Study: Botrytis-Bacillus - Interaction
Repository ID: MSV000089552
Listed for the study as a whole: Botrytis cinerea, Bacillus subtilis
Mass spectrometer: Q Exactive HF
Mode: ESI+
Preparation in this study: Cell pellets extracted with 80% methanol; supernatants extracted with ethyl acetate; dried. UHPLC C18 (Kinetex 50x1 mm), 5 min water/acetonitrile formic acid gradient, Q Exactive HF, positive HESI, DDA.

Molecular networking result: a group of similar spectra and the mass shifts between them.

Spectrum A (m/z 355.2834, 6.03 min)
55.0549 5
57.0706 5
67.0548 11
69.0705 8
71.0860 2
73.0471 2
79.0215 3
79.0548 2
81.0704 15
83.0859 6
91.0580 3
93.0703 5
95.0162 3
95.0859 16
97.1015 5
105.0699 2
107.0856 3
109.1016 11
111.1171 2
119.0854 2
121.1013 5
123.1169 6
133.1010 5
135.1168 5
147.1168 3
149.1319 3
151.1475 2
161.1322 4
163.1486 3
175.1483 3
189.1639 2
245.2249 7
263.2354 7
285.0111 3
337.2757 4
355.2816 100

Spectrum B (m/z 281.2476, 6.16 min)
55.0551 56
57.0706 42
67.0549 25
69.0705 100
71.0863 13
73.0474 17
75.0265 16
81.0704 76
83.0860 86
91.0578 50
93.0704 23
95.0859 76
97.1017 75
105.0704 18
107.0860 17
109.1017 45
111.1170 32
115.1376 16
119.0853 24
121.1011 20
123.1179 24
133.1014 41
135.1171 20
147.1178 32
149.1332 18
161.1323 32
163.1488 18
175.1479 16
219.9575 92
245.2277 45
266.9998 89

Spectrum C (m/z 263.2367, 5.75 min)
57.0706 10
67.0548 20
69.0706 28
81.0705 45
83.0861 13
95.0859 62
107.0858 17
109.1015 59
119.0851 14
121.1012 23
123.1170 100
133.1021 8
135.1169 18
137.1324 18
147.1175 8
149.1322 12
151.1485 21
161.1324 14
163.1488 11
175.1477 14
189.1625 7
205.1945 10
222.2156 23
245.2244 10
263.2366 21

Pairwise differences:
A vs B: delta m/z 74.0359, +C3H6O2
A vs C: delta m/z 92.0468, +C3H8O3

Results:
A: Level 3: C21H38O4 | [M+H]+ | MG 18:2 or isomer. Double-bond position and branching are not determined. Class: monoacylglycerol.
B: The ion is C18H33O2+. (p = 1.00)
C: The ion is C18H31O+. Class: Prenol lipids. (p = 1.00)
